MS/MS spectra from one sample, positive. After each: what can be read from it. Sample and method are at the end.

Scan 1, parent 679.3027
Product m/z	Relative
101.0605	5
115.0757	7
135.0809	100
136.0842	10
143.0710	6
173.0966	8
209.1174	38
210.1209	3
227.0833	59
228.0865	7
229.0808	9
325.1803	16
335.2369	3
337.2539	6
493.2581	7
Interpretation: C39H48ClO8+; most likely C39H47ClO8 as [M+H]+. No structure assigned. Estimated probability 0.92. Observed at 12.8 min.
Structure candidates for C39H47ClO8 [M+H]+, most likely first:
  CC(C)(c1ccc(OCC(O)CO)cc1)c1ccc(OCC(O)COc2ccc(C(C)(C)c3ccc(OCC(O)CCl)cc3)cc2)cc1 (in silico) (22%)
  other (78%)
Assigned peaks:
  227.0833 C12H16ClO2+
  209.1174 C12H17O3+
  173.0966 C12H13O+
  135.0809 C9H11O+
  115.0757 C6H11O2+
  101.0605 C5H9O2+

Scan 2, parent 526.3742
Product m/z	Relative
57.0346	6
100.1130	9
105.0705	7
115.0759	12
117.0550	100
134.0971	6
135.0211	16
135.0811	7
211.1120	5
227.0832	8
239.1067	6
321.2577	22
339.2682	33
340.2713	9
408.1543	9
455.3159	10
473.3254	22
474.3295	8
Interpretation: C29H52NO7+; most likely C29H48O7 as [M+NH4]+. No structure assigned. Class: Steroids and steroid derivatives. Estimated probability 0.94. Observed at 12.8 min.
Assigned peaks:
  473.3254 C29H45O5+ (2 H2O + NH3 lost)
  455.3159 C29H43O4+ (H9NO3 lost)
  239.1067 C16H15O2+
  211.1120 C15H15O+
  135.0811 C9H11O+
  117.0550 C5H9O3+
  115.0759 C6H11O2+
  105.0705 C8H9+
  57.0346 C3H5O+

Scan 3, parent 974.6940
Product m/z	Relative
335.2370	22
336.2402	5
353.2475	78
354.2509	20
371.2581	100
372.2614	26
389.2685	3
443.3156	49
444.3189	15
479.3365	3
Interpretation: C56H96NO12+; most likely C28H46O6 as [2M+NH4]+. No structure assigned. Another ion of the same compound would help confirm this. Estimated probability 0.90. Observed at 12.9 min.
Assigned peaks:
  443.3156 C28H43O4+
  371.2581 C24H35O3+
  353.2475 C24H33O2+
  335.2370 C24H31O+

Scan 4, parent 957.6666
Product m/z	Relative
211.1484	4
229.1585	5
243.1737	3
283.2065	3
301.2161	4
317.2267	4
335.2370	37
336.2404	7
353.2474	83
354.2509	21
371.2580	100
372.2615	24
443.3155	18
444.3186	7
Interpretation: The ion is C56H93O12+. Estimated probability 0.99. Observed at 12.9 min.
Assigned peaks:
  443.3155 C28H43O4+
  371.2580 C24H35O3+
  353.2474 C24H33O2+
  335.2370 C24H31O+
  301.2161 C20H29O2+
  229.1585 C16H21O+

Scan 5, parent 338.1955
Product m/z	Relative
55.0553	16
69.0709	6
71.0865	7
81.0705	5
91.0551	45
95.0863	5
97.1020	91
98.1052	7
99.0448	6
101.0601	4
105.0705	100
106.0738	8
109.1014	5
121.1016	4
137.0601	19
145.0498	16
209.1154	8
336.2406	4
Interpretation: The ion is C18H28NO5+. Estimated probability 0.99. Observed at 13.0 min.
Assigned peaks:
  145.0498 C6H9O4+ (C12H19NO lost)
  137.0601 C8H9O2+
  121.1016 C9H13+
  109.1014 C8H13+
  105.0705 C8H9+
  101.0601 C5H9O2+
  99.0448 C5H7O2+
  97.1020 C7H13+
  95.0863 C7H11+
  91.0551 C7H7+
  81.0705 C6H9+
  71.0865 C5H11+
  69.0709 C5H9+
  55.0553 C4H7+

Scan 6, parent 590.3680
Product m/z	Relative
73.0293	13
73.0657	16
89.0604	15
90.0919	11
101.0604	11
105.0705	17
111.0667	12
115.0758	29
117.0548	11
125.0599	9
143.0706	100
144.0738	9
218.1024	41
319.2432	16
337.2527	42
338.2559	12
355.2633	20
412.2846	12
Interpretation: Tentative composition C33H52NO8+. Estimated probability 0.53. Observed at 13.0 min.
Assigned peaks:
  412.2846 C26H38NO3+ (C7H14O5 lost)
  355.2633 C24H35O2+
  337.2527 C24H33O+
  319.2432 C24H31+
  218.1024 C9H16NO5+
  125.0599 C7H9O2+
  117.0548 C5H9O3+
  115.0758 C6H11O2+
  105.0705 C8H9+
  101.0604 C5H9O2+
  90.0919 C4H12NO+
  73.0657 C4H9O+
  73.0293 C3H5O2+

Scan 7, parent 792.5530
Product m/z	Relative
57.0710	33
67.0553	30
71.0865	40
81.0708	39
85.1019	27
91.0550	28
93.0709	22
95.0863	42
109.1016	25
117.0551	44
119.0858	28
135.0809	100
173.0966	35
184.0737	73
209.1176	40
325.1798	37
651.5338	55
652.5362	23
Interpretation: The ion is C45H79NO8P+. Class: Glycerophospholipids. Estimated probability 0.99. Observed at 13.0 min.
Assigned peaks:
  209.1176 C12H17O3+
  184.0737 C5H15NO4P+
  173.0966 C12H13O+
  135.0809 C9H11O+
  119.0858 C9H11+
  117.0551 C5H9O3+
  109.1016 C8H13+
  95.0863 C7H11+
  93.0709 C7H9+
  91.0550 C7H7+
  85.1019 C6H13+
  81.0708 C6H9+
  71.0865 C5H11+
  67.0553 C5H7+
  57.0710 C4H9+

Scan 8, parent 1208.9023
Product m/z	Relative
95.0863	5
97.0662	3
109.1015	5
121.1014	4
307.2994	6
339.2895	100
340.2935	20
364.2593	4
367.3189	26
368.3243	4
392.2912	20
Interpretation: Not annotated. Observed at 13.0 min.

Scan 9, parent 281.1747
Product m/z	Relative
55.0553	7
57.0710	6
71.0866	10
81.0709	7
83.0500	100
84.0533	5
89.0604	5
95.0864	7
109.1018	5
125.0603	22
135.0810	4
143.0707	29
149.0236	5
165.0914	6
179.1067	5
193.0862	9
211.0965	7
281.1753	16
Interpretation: The ion is C16H25O4+. Estimated probability 1.00. Observed at 13.0 min.
Assigned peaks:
  281.1753 precursor
  211.0965 C11H15O4+ (C5H10 lost)
  193.0862 C11H13O3+ (C5H12O lost)
  179.1067 C11H15O2+ (C5H10O2 lost)
  165.0914 C10H13O2+ (C6H12O2 lost)
  149.0236 C8H5O3+ (C8H20O lost)
  125.0603 C7H9O2+ (C9H16O2 lost)
  109.1018 C8H13+ (C8H12O4 lost)
  95.0864 C7H11+ (C9H14O4 lost)
  83.0500 C5H7O+ (C11H18O3 lost)
  81.0709 C6H9+
  71.0866 C5H11+
  57.0710 C4H9+
  55.0553 C4H7+

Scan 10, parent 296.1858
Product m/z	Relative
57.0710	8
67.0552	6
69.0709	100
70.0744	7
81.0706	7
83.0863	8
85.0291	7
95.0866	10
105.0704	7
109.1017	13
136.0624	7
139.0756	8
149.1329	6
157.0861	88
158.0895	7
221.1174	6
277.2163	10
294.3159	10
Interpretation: C16H26NO4+; most likely C16H22O4 as [M+NH4]+. No structure assigned. Estimated probability 0.95. Observed at 13.1 min.
Assigned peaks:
  221.1174 C13H17O3+ (C3H9NO lost)
  157.0861 C8H13O3+ (C8H13NO lost)
  149.1329 C11H17+ (C5H9NO4 lost)
  139.0756 C8H11O2+ (C8H15NO2 lost)
  109.1017 C8H13+ (C8H13NO4 lost)
  105.0704 C8H9+ (C8H17NO4 lost)
  95.0866 C7H11+
  85.0291 C4H5O2+
  83.0863 C6H11+
  81.0706 C6H9+
  69.0709 C5H9+
  67.0552 C5H7+
  57.0710 C4H9+

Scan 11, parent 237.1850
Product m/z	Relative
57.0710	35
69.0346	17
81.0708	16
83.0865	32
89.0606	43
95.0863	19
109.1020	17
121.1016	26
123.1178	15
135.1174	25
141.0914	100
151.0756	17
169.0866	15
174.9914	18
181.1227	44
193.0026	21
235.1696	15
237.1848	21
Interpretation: C15H25O2+; most likely C15H24O2 as [M+H]+. No structure assigned. Estimated probability 0.98. Observed at 13.1 min.
Assigned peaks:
  237.1848 precursor
  181.1227 C11H17O2+ (C4H8 lost)
  151.0756 C9H11O2+ (C6H14 lost)
  141.0914 C8H13O2+ (C7H12 lost)
  135.1174 C10H15+ (C5H10O2 lost)
  123.1178 C9H15+ (C6H10O2 lost)
  121.1016 C9H13+ (C6H12O2 lost)
  109.1020 C8H13+ (C7H12O2 lost)
  95.0863 C7H11+ (C8H14O2 lost)
  83.0865 C6H11+ (C9H14O2 lost)
  81.0708 C6H9+ (C9H16O2 lost)
  69.0346 C4H5O+ (C11H20O lost)
  57.0710 C4H9+ (C11H16O2 lost)

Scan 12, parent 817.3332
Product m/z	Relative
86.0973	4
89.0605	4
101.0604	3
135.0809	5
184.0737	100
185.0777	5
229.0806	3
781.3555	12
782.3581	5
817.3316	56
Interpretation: Not annotated. Observed at 13.1 min.

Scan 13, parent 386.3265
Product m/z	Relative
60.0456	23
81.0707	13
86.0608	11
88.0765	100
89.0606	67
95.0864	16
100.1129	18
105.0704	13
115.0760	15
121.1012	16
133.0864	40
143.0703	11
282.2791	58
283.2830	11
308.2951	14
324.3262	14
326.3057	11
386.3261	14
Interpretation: The ion is C22H44NO4+. Estimated probability 0.94. Observed at 13.2 min.
Assigned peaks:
  386.3261 precursor
  326.3057 C20H40NO2+ (C2H4O2 lost)
  324.3262 C21H42NO+ (CH2O3 lost)
  308.2951 C20H38NO+ (C2H6O3 lost)
  282.2791 C18H36NO+ (C4H8O3 lost)
  121.1012 C9H13+
  115.0760 C6H11O2+
  105.0704 C8H9+
  100.1129 C6H14N+
  95.0864 C7H11+
  88.0765 C4H10NO+
  86.0608 C4H8NO+
  81.0707 C6H9+
  60.0456 C2H6NO+

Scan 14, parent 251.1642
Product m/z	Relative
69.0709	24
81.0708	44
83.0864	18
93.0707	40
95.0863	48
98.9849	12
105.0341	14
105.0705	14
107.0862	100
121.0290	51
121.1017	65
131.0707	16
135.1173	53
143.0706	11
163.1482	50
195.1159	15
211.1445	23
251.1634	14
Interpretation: C15H23O3+; most likely C15H22O3 as [M+H]+. No structure assigned. Estimated probability 0.96. Observed at 13.2 min.
Assigned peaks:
  251.1634 precursor
  163.1482 C12H19+ (C3H4O3 lost)
  135.1173 C10H15+ (C5H8O3 lost)
  131.0707 C6H11O3+ (C9H12 lost)
  121.1017 C9H13+ (C6H10O3 lost)
  121.0290 C7H5O2+ (C8H18O lost)
  107.0862 C8H11+ (C7H12O3 lost)
  105.0705 C8H9+ (C7H14O3 lost)
  105.0341 C7H5O+ (C8H18O2 lost)
  95.0863 C7H11+ (C8H12O3 lost)
  93.0707 C7H9+ (C8H14O3 lost)
  83.0864 C6H11+ (C9H12O3 lost)
  81.0708 C6H9+ (C9H14O3 lost)
  69.0709 C5H9+ (C10H14O3 lost)

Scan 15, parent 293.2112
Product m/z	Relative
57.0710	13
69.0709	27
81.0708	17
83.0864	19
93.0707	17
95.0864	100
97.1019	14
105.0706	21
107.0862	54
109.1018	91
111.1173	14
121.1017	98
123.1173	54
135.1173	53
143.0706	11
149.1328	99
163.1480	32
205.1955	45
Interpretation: The ion is C18H29O3+. Estimated probability 1.00. Observed at 13.2 min.
Assigned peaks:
  205.1955 C15H25+ (C3H4O3 lost)
  163.1480 C12H19+ (C6H10O3 lost)
  149.1328 C11H17+ (C7H12O3 lost)
  135.1173 C10H15+ (C8H14O3 lost)
  123.1173 C9H15+ (C9H14O3 lost)
  121.1017 C9H13+ (C9H16O3 lost)
  111.1173 C8H15+ (C10H14O3 lost)
  109.1018 C8H13+ (C10H16O3 lost)
  107.0862 C8H11+ (C10H18O3 lost)
  105.0706 C8H9+ (C10H20O3 lost)
  97.1019 C7H13+ (C11H16O3 lost)
  95.0864 C7H11+ (C11H18O3 lost)
  93.0707 C7H9+
  83.0864 C6H11+
  81.0708 C6H9+
  69.0709 C5H9+
  57.0710 C4H9+

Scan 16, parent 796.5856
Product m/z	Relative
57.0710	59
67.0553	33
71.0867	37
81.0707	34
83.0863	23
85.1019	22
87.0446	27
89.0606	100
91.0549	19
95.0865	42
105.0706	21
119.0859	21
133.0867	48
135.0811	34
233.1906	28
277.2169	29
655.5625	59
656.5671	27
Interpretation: phosphatidylethanolamine; PE 40:4; C45H82NO8P; [M+H]+. Observed at 13.2 min.
Assigned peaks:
  277.2169 C18H29O2+
  233.1906 C16H25O+
  135.0811 C9H11O+
  119.0859 C9H11+
  105.0706 C8H9+
  95.0865 C7H11+
  91.0549 C7H7+
  87.0446 C4H7O2+
  85.1019 C6H13+
  83.0863 C6H11+
  81.0707 C6H9+
  71.0867 C5H11+
  67.0553 C5H7+
  57.0710 C4H9+

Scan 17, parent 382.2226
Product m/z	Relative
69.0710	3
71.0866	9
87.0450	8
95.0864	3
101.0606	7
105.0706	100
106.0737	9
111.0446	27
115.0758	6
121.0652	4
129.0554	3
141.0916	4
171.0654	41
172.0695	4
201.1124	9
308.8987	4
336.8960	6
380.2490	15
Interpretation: C20H32NO6+; most likely C20H28O6 as [M+NH4]+. No structure assigned. Estimated probability 0.95. Observed at 13.2 min.
Assigned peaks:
  201.1124 C10H17O4+ (C10H15NO2 lost)
  171.0654 C8H11O4+
  115.0758 C6H11O2+
  111.0446 C6H7O2+
  105.0706 C8H9+
  101.0606 C5H9O2+
  87.0450 C4H7O2+
  71.0866 C5H11+

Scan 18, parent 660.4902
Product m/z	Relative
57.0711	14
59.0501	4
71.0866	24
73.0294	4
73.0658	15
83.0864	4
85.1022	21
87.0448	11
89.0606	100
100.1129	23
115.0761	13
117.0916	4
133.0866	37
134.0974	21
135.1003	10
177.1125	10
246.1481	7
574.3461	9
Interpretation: The ion is C32H70NO12+. Class: Organooxygen compounds. Estimated probability 1.00. Observed at 13.2 min.
Assigned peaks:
  177.1125 C8H17O4+
  133.0866 C6H13O3+
  117.0916 C6H13O2+
  115.0761 C6H11O2+
  89.0606 C4H9O2+
  87.0448 C4H7O2+
  85.1022 C6H13+
  83.0864 C6H11+
  73.0658 C4H9O+
  73.0294 C3H5O2+
  71.0866 C5H11+
  59.0501 C3H7O+
  57.0711 C4H9+

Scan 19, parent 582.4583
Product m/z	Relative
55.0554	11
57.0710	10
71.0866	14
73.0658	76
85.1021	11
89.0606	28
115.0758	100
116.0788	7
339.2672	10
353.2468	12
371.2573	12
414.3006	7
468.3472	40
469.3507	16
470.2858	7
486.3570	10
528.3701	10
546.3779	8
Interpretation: C30H64NO9+; most likely C30H60O9 as [M+NH4]+. No structure assigned. Estimated probability 0.98. Observed at 13.3 min.
Assigned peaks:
  468.3472 C27H48O6+•
  115.0758 C6H11O2+
  89.0606 C4H9O2+
  85.1021 C6H13+
  73.0658 C4H9O+
  71.0866 C5H11+
  57.0710 C4H9+
  55.0554 C4H7+

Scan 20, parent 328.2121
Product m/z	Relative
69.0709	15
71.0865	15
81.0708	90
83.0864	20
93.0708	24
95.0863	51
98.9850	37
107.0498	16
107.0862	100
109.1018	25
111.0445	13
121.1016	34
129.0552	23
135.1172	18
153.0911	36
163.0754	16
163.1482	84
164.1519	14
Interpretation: The ion is C17H30NO5+. Estimated probability 0.99. Observed at 13.3 min.
Assigned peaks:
  163.1482 C12H19+ (C5H11NO5 lost)
  163.0754 C10H11O2+ (C7H19NO3 lost)
  153.0911 C9H13O2+ (C8H17NO3 lost)
  135.1172 C10H15+ (C7H15NO5 lost)
  129.0552 C6H9O3+ (C11H21NO2 lost)
  121.1016 C9H13+
  111.0445 C6H7O2+
  109.1018 C8H13+
  107.0862 C8H11+
  107.0498 C7H7O+
  95.0863 C7H11+
  93.0708 C7H9+
  83.0864 C6H11+
  81.0708 C6H9+
  71.0865 C5H11+
  69.0709 C5H9+

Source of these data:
Organism: Fusarium fujikuroi
Acquired on: Q Exactive
Medium: high-nitrogen ICI medium (60 mM NH4NO3)
Treatment: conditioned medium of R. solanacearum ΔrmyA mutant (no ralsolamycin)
Material: culture extract
Data set: Fusarium
MassIVE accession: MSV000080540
